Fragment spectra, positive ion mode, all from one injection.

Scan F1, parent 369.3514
• 369.3515  100 = C27H45+ (precursor)
• 147.1170  73 = C11H15+
• 105.0700  65 = C8H9+
• 161.1327  55 = C12H17+
• 122.0964  49
• 95.0855  47 = C7H11+
• 109.1013  47 = C8H13+
• 135.1174  41 = C10H15+
• 81.0702  41 = C6H9+
• 83.0857  26 = C6H11+
• 97.1013  24 = C7H13+
• 127.0867  24
• 175.1481  22 = C13H19+
• 121.1013  22
• 183.0994  22
• 107.0856  21 = C8H11+
• 149.1326  21 = C11H17+
• 70.0655  21
Annotation: Formula only (level 4): ion C27H45+; adduct uncertain. RT 0.8 min.

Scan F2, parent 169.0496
• 141.0547  100 = C7H9O3+
• 169.0498  56 = C8H9O4+ (precursor)
• 109.0286  34 = C6H5O2+
• 109.0649  28
• 123.0805  26
• 141.0910  24
• 126.0313  19 = C6H6O3+•
• 95.0857  19
• 81.0701  18 = C6H9+
• 125.0599  17 = C7H9O2+
• 151.0756  14
• 137.0235  13 = C7H5O3+
• 111.0442  12 = C6H7O2+
• 127.0393  8 = C6H7O3+
• 105.0701  8
• 99.0806  8
• 154.0263  8
• 97.0649  7 = C6H9O+
Annotation: C8H9O4+; most likely C8H8O4 as [M+H]+. No structure assigned. RT 0.9 min.
Ranked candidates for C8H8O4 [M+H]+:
- 18% 2,6-Dimethoxyquinone, COC1=CC(=O)C=C(OC)C1=O
- 14% 2,5-Dimethoxy-1,4-benzoquinone, COC1=CC(=O)C(OC)=CC1=O
- 5% 4,5-dimethoxycyclohexa-3,5-diene-1,2-dione, COC1=CC(=O)C(=O)C=C1OC
- 4% 3,5-dimethoxycyclohexa-3,5-diene-1,2-dione, COC1=CC(=O)C(=O)C(OC)=C1
- 59% other

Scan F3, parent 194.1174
• 105.0700  100 = C8H9+
• 194.1173  62 = C11H16NO2+ (precursor)
• 135.0442  23 = C8H7O2+
• 118.0464  13
• 58.0657  7 = C3H8N+
• 107.0856  7 = C8H11+
• 176.1062  5 = C11H14NO+
• 135.0804  4 = C9H11O+
• 109.9585  4
• 153.0308  4
• 109.0409  4
• 70.0654  4
• 170.0410  4
• 69.0703  4
• 170.9729  4
• 149.0959  4
• 95.0489  4
• 165.0546  4
Annotation: Ion formula C11H16NO2+; adduct and structure open. RT 0.9 min.

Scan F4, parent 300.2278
• 300.2280  100 = C15H30N3O3+ (precursor)
• 221.1652  44 = C13H21N2O+
• 112.0871  29 = C5H10N3+
• 268.2019  25 = C14H26N3O2+
• 95.0605  24 = C5H7N2+
• 283.2013  7 = C15H27N2O3+
• 251.1754  6 = C14H23N2O2+
• 69.0702  3 = C5H9+
• 70.0655  3 = C4H8N+
• 86.0966  3 = C5H12N+
• 250.1914  3 = C14H24N3O+
• 222.1683  3
• 121.0649  3 = C8H9O+
• 107.0605  2 = C6H7N2+
• 116.0705  2 = C5H10NO2+
• 83.0606  2 = C4H7N2+
• 269.2055  2
• 209.1649  2
Annotation: Best ion formula, uncertain: C15H30N3O3+. RT 1.0 min.

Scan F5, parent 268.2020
• 268.2019  100 = C14H26N3O2+ (precursor)
• 251.1755  24 = C14H23N2O2+
• 95.0605  19 = C5H7N2+
• 112.0871  18 = C5H10N3+
• 221.1653  16 = C13H21N2O+
• 74.0604  11 = C3H8NO+
• 209.0810  7
• 166.0863  6 = C9H12NO2+
• 181.0496  5
• 250.1438  4
• 120.0809  3 = C8H10N+
• 171.0856  3
• 143.1066  3 = C8H15O2+
• 139.1119  2 = C9H15O+
• 239.1754  2 = C13H23N2O2+
• 125.0961  2
• 215.0374  2
• 107.0856  2 = C8H11+
Annotation: Ion formula C14H26N3O2+; adduct and structure open. RT 1.0 min.

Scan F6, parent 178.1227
• 178.1228  100 = C11H16NO+ (precursor)
• 119.0493  45 = C8H7O+
• 58.0657  21 = C3H8N+
• 105.0700  17 = C8H9+
• 118.0464  12
• 91.0544  12 = C7H7+
• 142.0945  3
• 104.0529  3
• 109.0410  3
• 99.0805  3 = C6H11O+
• 81.0701  2 = C6H9+
• 97.0648  2 = C6H9O+
• 98.0683  2
• 127.0516  2
• 59.0735  2
• 131.9744  2
• 56.0501  2
• 120.0526  1
Annotation: Ion formula C11H16NO+; adduct and structure open. RT 1.0 min.
Ranked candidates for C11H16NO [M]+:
- 16% (2-formylphenyl)methyl-trimethylazanium, C[N+](C)(C)Cc1ccccc1C=O
- 9% trimethyl(phenacyl)azanium, C[N+](C)(C)CC(=O)c1ccccc1
- 6% (3-formylphenyl)methyl-trimethylazanium, C[N+](C)(C)Cc1cccc(C=O)c1
- 69% other

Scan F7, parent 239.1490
• 89.0599  100 = C4H9O2+
• 133.0861  40
• 105.0701  15 = C8H9+
• 239.1486  9 = C10H23O6+ (precursor)
• 220.1335  8
• 216.0547  6
• 107.0704  3
• 177.1129  3
• 151.0966  3
• 195.1229  2
• 164.1073  2
• 72.0811  2
• 84.9598  2
• 106.0734  2
• 221.1367  2
• 111.0806  2
• 178.1230  2
• 217.0750  2
Annotation: Ion formula C10H23O6+; adduct and structure open. RT 1.0 min.

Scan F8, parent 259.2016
• 72.0811  100 = C4H10N+
• 128.0706  44 = C6H10NO2+
• 86.0966  27 = C5H12N+
• 259.2005  15 = C13H27N2O3+ (precursor)
• 84.0810  12 = C5H10N+
• 112.1122  11 = C7H14N+
• 121.0649  9 = C8H9O+
• 103.1231  9 = C5H15N2+
• 242.1749  9 = C13H24NO3+
• 139.1118  7 = C9H15O+
• 58.0657  7 = C3H8N+
• 196.1695  6 = C12H22NO+
• 95.0493  4 = C6H7O+
• 241.2271  4
• 213.0212  4
• 99.0443  4
• 105.0699  4
• 123.1167  3
Annotation: C13H27N2O3+; most likely C13H26N2O3 as [M+H]+. No structure assigned. RT 1.1 min.
Ranked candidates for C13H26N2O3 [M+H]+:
- 15% NCCCCNC(=O)CCCCCCCC(=O)O (in silico)
- 85% other

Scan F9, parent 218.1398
• 172.1333  100 = C9H18NO2+
• 183.1020  76 = C10H15O3+
• 154.1227  59 = C9H16NO+
• 194.9436  44
• 125.0597  38 = C7H9O2+
• 123.0804  29
• 95.0491  28 = C6H7O+
• 162.1026  27
• 165.0913  27 = C10H13O2+
• 172.9532  27
• 99.0440  25 = C5H7O2+
• 174.1484  21 = C9H20NO2+
• 72.0810  20 = C4H10N+
• 137.0960  19 = C9H13O+
• 95.0856  19 = C7H11+
• 97.0648  18 = C6H9O+
• 119.0854  17 = C9H11+
• 158.1178  15 = C8H16NO2+
Annotation: Ion formula C10H20NO4+; adduct and structure open. RT 1.1 min.

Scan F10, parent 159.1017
• 97.0649  100 = C6H9O+
• 141.0910  41 = C8H13O2+
• 81.0701  11 = C6H9+
• 95.0856  8 = C7H11+
• 123.0804  8
• 99.0805  5 = C6H11O+
• 113.9637  5
• 98.0681  3
• 55.0183  3
• 131.9743  3
• 84.0809  2
• 128.9507  2
• 55.9349  2
• 142.0951  2
• 72.9374  1
• 146.9613  1
• 113.0962  1
• 79.0544  1
Annotation: C8H15O3+; most likely C8H14O3 as [M+H]+. No structure assigned. RT 1.2 min.

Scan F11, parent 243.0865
• 155.0704  100 = C8H11O3+
• 181.0497  65 = C9H9O4+
• 140.0469  60 = C7H8O3+•
• 215.0592  43
• 193.0497  28 = C10H9O4+
• 207.0654  26 = C11H11O4+
• 102.0914  20
• 165.0547  19 = C9H9O3+
• 193.1387  19
• 233.0701  19
• 95.0493  19 = C6H7O+
• 225.0761  18 = C11H13O5+
• 195.0653  17 = C10H11O4+
• 123.0442  14 = C7H7O2+
• 137.0598  14 = C8H9O2+
• 243.0861  14 = C11H15O6+ (precursor)
• 109.0649  11 = C7H9O+
• 203.0590  11
Annotation: C11H15O6+; most likely C11H14O6 as [M+H]+. No structure assigned. RT 1.2 min.
Ranked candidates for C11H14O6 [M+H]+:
- 48% 2,3-dihydroxy-1-(4-hydroxy-3,5-dimethoxyphenyl)propan-1-one, COc1cc(C(=O)C(O)CO)cc(OC)c1O
- 4% methyl 2-hydroxy-2-(4-hydroxy-3,5-dimethoxyphenyl)acetate, COC(=O)C(O)c1cc(OC)c(O)c(OC)c1
- 48% other

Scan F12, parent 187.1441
• 145.1337  100 = C7H17N2O+
• 128.1071  83 = C7H14NO+
• 86.0966  64 = C5H12N+
• 187.1439  23 = C9H19N2O2+ (precursor)
• 155.0340  21
• 123.0806  19
• 95.0856  14
• 151.0754  13
• 127.0392  11
• 81.0702  11
• 169.0860  10
• 141.0912  9
• 146.0602  9
• 163.9402  8
• 72.0447  8 = C3H6NO+
• 55.9349  8
• 127.0755  8
• 99.0804  7
Annotation: Tentative: N-(5-acetamidopentyl)acetamide (C9H18N2O2, [M+H]+), CC(=O)NCCCCCNC(C)=O, or a close isomer. RT 1.2 min.

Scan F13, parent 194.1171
• 105.0700  100 = C8H9+
• 194.1172  64 = C11H16NO2+ (precursor)
• 135.0441  21 = C8H7O2+
• 148.1122  11 = C10H14N+
• 58.0657  6 = C3H8N+
• 149.0964  6 = C10H13O+
• 107.0856  5 = C8H11+
• 135.0805  5 = C9H11O+
• 109.9588  4
• 177.0893  4
• 134.0964  4 = C9H12N+
• 106.0732  4
• 72.0811  3
• 131.0861  3
• 95.0604  3
• 149.0597  3
• 133.1010  3
• 93.0700  3
Annotation: Ion formula C11H16NO2+; adduct and structure open. RT 1.3 min.

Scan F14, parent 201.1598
• 145.1336  100 = C7H17N2O+
• 86.0966  70 = C5H12N+
• 128.1070  63 = C7H14NO+
• 201.1598  31 = C10H21N2O2+ (precursor)
• 159.1493  28 = C8H19N2O+
• 142.1227  26 = C8H16NO+
• 99.0441  9
• 183.1016  6
• 72.0447  5 = C3H6NO+
• 183.1495  4 = C10H19N2O+
• 165.0911  4
• 155.1067  3
• 146.1372  3
• 86.0602  3 = C4H8NO+
• 123.0805  3
• 57.0340  3 = C3H5O+
• 95.0856  2
• 141.0911  2
Annotation: [M+H]+ of C10H20N2O2; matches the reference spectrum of C(CCCCNC(C)=O)NC(=O)CC. RT 1.3 min.

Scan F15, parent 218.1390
• 183.1017  100 = C10H15O3+
• 99.0441  29 = C5H7O2+
• 165.0912  22 = C10H13O2+
• 155.1068  13 = C9H15O2+
• 123.0805  8
• 127.0754  7 = C7H11O2+
• 137.0961  6 = C9H13O+
• 172.1334  6 = C9H18NO2+
• 154.1227  6 = C9H16NO+
• 125.0598  5 = C7H9O2+
• 184.1049  5
• 141.0911  4 = C8H13O2+
• 95.0856  4 = C7H11+
• 147.0804  4
• 93.0701  3
• 119.0857  3
• 194.9436  2
• 109.1014  2
Annotation: Ion formula C10H20NO4+; adduct and structure open. RT 1.3 min.

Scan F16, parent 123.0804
• 79.0181  100 = C5H3O+
• 88.0233  62
• 105.0700  40 = C8H9+
• 56.9653  28
• 123.0805  21
• 70.0129  13
• 95.0856  12 = C7H11+
• 67.0546  9 = C5H7+
• 81.0701  8 = C6H9+
• 106.0733  7
• 107.0855  5
• 79.0545  4 = C6H7+
• 95.0492  4
• 93.0699  3
• 97.0285  3
• 55.0547  2
• 82.0654  1
• 80.0160  1
Annotation: C8H11O+; most likely C8H10O as [M+H]+. No structure assigned. RT 1.3 min.

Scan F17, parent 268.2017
• 268.2018  100 = C14H26N3O2+ (precursor)
• 221.1651  29 = C13H21N2O+
• 251.1754  24 = C14H23N2O2+
• 95.0604  13 = C5H7N2+
• 250.1436  12
• 245.0111  8
• 112.0871  6 = C5H10N3+
• 105.0700  4 = C8H9+
• 134.0969  3 = C9H12N+
• 136.0620  2
• 239.1752  2 = C13H23N2O2+
• 250.1897  2
• 222.1681  2
• 207.1498  2 = C12H19N2O+
• 139.1118  2 = C9H15O+
• 95.0855  1 = C7H11+
• 107.0604  1 = C6H7N2+
• 121.0647  1 = C8H9O+
Annotation: C14H26N3O2+; most likely C14H25N3O2 as [M+H]+. No structure assigned. RT 1.3 min.

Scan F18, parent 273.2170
• 86.0966  100 = C5H12N+
• 84.0810  43 = C5H10N+
• 142.0864  42 = C7H12NO2+
• 273.2169  27 = C14H29N2O3+ (precursor)
• 98.0965  14 = C6H12N+
• 159.1129  14 = C7H15N2O2+
• 103.1231  11 = C5H15N2+
• 232.9282  6
• 255.2062  4 = C14H27N2O2+
• 250.9384  4
• 256.1905  4
• 72.0811  2
• 84.9597  2
• 69.0703  2
• 137.0598  2
• 143.0897  2
• 239.0920  2
• 70.0656  2
Annotation: C14H29N2O3+; most likely C14H28N2O3 as [M+H]+. No structure assigned. RT 1.3 min.

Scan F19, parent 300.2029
• 89.0598  100 = C4H9O2+
• 133.0860  55
• 283.1750  38 = C12H27O7+
• 177.1123  17
• 70.0655  13
• 86.0966  11
• 121.0649  9 = C8H9O+
• 105.0698  3
• 72.0811  3
• 195.1226  3
• 183.1013  3
• 215.1187  3
• 87.0441  3
• 112.0868  3
• 284.1769  2
• 281.1353  2
• 100.1123  2
• 107.0704  2
Annotation: Best structure, with high confidence: Hexaethylene glycol, OCCOCCOCCOCCOCCOCCO (C12H26O7, [M+NH4]+). RT 1.4 min.
Ranked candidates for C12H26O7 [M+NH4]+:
- 92% Hexaethylene glycol, OCCOCCOCCOCCOCCOCCO
- 8% other

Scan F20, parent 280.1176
• 105.0700  100 = C8H9+
• 192.1020  40 = C11H14NO2+
• 280.1177  15 = C14H18NO5+ (precursor)
• 146.0964  4
• 106.0732  3
• 188.1071  3
• 149.0237  2
• 193.1052  2
• 88.0396  1
• 86.0966  1
• 234.1119  1
• 122.0968  1
• 138.0216  1
• 95.0856  1
Annotation: C14H18NO5+; most likely C14H17NO5 as [M+H]+. No structure assigned. RT 1.4 min.

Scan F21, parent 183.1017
• 125.0598  100 = C7H9O2+
• 99.0441  92 = C5H7O2+
• 165.0911  76 = C10H13O2+
• 183.1016  59 = C10H15O3+ (precursor)
• 123.0805  58
• 137.0961  57 = C9H13O+
• 97.0649  35 = C6H9O+
• 93.0700  34 = C7H9+
• 95.0856  33 = C7H11+
• 155.1067  33 = C9H15O2+
• 133.0284  31
• 113.9637  25
• 147.0805  22 = C10H11O+
• 127.0754  19 = C7H11O2+
• 119.0856  19 = C9H11+
• 109.1012  17 = C8H13+
• 81.0701  14 = C6H9+
• 71.0495  14 = C4H7O+
Annotation: Ion formula C10H15O3+; adduct and structure open. RT 1.4 min.

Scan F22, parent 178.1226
• 178.1228  100 = C11H16NO+ (precursor)
• 119.0493  45 = C8H7O+
• 58.0656  20 = C3H8N+
• 91.0543  11 = C7H7+
• 105.0700  8 = C8H9+
• 142.0946  3
• 59.0734  2
• 120.0526  2
• 147.0441  2
• 95.0604  1
• 96.0637  1
• 131.9747  1
• 56.9653  1
• 95.0857  1
• 81.0700  1
• 160.0755  1
• 133.1010  1
• 146.0966  1
Annotation: Ion formula C11H16NO+; adduct and structure open. RT 1.4 min.
Ranked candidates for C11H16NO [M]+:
- 16% (2-formylphenyl)methyl-trimethylazanium, C[N+](C)(C)Cc1ccccc1C=O
- 9% trimethyl(phenacyl)azanium, C[N+](C)(C)CC(=O)c1ccccc1
- 6% (3-formylphenyl)methyl-trimethylazanium, C[N+](C)(C)Cc1cccc(C=O)c1
- 69% other

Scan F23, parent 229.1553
• 116.0707  100 = C5H10NO2+
• 86.0966  58 = C5H12N+
• 70.0656  20 = C4H8N+
• 105.0700  11 = C8H9+
• 229.1553  10 = C11H21N2O3+ (precursor)
• 123.0805  10
• 165.0912  9 = C10H13O2+
• 183.1014  8 = C10H15O3+
• 109.0649  7 = C7H9O+
• 167.0707  7
• 193.0857  6
• 99.0439  6 = C5H7O2+
• 95.0855  6 = C7H11+
• 181.0493  6
• 151.0754  5 = C9H11O2+
• 121.0652  5 = C8H9O+
• 203.0596  5
• 125.0595  5 = C7H9O2+
Annotation: C11H21N2O3+; most likely C11H20N2O3 as [M+H]+. No structure assigned. RT 1.4 min.
Ranked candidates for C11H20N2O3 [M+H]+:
- 22% Leucylproline, CC(C)CC(N)C(=O)N1CCCC1C(=O)O
- 6% H-Ile-Pro-OH, CCC(C)C(N)C(=O)N1CCCC1C(=O)O
- 72% other

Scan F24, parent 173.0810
• 137.0598  100 = C8H9O2+
• 109.0649  68 = C7H9O+
• 81.0701  41 = C6H9+
• 127.0754  31 = C7H11O2+
• 155.1067  26
• 111.0442  25 = C6H7O2+
• 150.0144  23
• 97.0649  19 = C6H9O+
• 155.0705  18 = C8H11O3+
• 138.0257  16
• 122.0193  14
• 95.0856  12 = C7H11+
• 99.0441  12 = C5H7O2+
• 173.0811  12 = C8H13O4+ (precursor)
• 56.9653  10
• 130.0464  9
• 93.0700  9 = C7H9+
• 138.0432  7
Annotation: Ion formula C8H13O4+; adduct and structure open. RT 1.4 min.

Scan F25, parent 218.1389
• 183.1016  100 = C10H15O3+
• 99.0441  30 = C5H7O2+
• 165.0911  25 = C10H13O2+
• 155.1067  13 = C9H15O2+
• 127.0753  7 = C7H11O2+
• 123.0804  7
• 137.0961  6 = C9H13O+
• 184.1049  5
• 141.0909  5 = C8H13O2+
• 125.0597  4 = C7H9O2+
• 95.0855  3
• 147.0804  3
• 119.0855  2
• 93.0699  2
• 174.1489  2
• 71.0495  2
• 81.0700  1
• 109.1012  1
Annotation: C10H20NO4+; most likely C10H16O4 as [M+NH4]+. No structure assigned. RT 1.5 min.
Ranked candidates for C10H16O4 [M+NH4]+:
- 18% 6,9-dioxo-decanoic acid, CC(=O)CCC(=O)CCCCC(=O)O
- 82% other

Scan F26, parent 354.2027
• 354.2026  100 = C17H28N3O5+ (precursor)
• 95.0605  45 = C5H7N2+
• 112.0870  24 = C5H10N3+
• 263.1753  15 = C15H23N2O2+
• 310.2140  11 = C16H28N3O3+
• 113.0711  10 = C5H9N2O+
• 307.1654  10 = C16H23N2O4+
• 293.1850  10 = C16H25N2O3+
• 83.0607  8 = C4H7N2+
• 337.1769  8 = C17H25N2O5+
• 161.0922  6 = C6H13N2O3+
• 86.0965  5 = C5H12N+
• 189.0864  5 = C7H13N2O4+
• 72.0811  5 = C4H10N+
• 166.0863  4 = C9H12NO2+
• 153.1389  4 = C9H17N2+
• 275.1748  4 = C16H23N2O2+
• 281.1853  4 = C15H25N2O3+
Annotation: Best ion formula, uncertain: C17H28N3O5+. RT 1.5 min.

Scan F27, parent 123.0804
• 79.0181  100 = C5H3O+
• 88.0233  58
• 105.0700  32 = C8H9+
• 56.9653  31
• 123.0805  20
• 70.0129  13
• 95.0856  10 = C7H11+
• 81.0701  8 = C6H9+
• 106.0733  6
• 67.0546  6 = C5H7+
• 79.0545  4 = C6H7+
• 95.0492  3
• 97.0286  3
• 93.0699  2
• 100.0245  1
• 55.0548  1
Annotation: Ion formula C8H11O+; adduct and structure open. May be an in-source fragment. RT 1.5 min.

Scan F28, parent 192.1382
• 105.0700  100 = C8H9+
• 134.0965  70 = C9H12N+
• 192.1383  42 = C12H18NO+ (precursor)
• 133.0650  6 = C9H9O+
• 174.1278  4 = C12H16N+
• 151.0694  4
• 107.9599  3
• 138.0257  3
• 106.0733  3
• 135.1000  3
• 56.9653  2
• 91.0543  2
• 117.0697  2
• 160.0752  2
• 59.0495  2
• 147.1167  2
• 137.0597  2
• 147.0802  2
Annotation: C12H18NO+; most likely C12H17NO as [M+H]+. No structure assigned. RT 1.5 min.
Ranked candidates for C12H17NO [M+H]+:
- 40% 4-(2-phenylethylamino)butan-2-one, CC(=O)CCNCCc1ccccc1
- 60% other

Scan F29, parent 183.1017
• 125.0598  100 = C7H9O2+
• 99.0441  93 = C5H7O2+
• 165.0911  80 = C10H13O2+
• 137.0961  64 = C9H13O+
• 123.0805  59
• 183.1017  55 = C10H15O3+ (precursor)
• 97.0649  45 = C6H9O+
• 93.0700  41 = C7H9+
• 95.0856  34 = C7H11+
• 155.1067  28 = C9H15O2+
• 147.0805  22 = C10H11O+
• 119.0856  20 = C9H11+
• 113.9638  16
• 127.0754  16 = C7H11O2+
• 81.0701  16 = C6H9+
• 71.0495  16 = C4H7O+
• 109.1012  14 = C8H13+
• 141.0909  12 = C8H13O2+
Annotation: Ion formula C10H15O3+; adduct and structure open. RT 1.6 min.

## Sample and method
Species: Homo sapiens
Acquired on: Q Exactive
Preparation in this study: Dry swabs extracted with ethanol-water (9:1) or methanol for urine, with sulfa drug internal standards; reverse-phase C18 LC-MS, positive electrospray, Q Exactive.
Clinical group: healthy
Method: C18 positive ESI, Q Exactive
Extract: ethanol-water (9:1)
Material: vagina
Title: Amerindians UrbanizationGradient
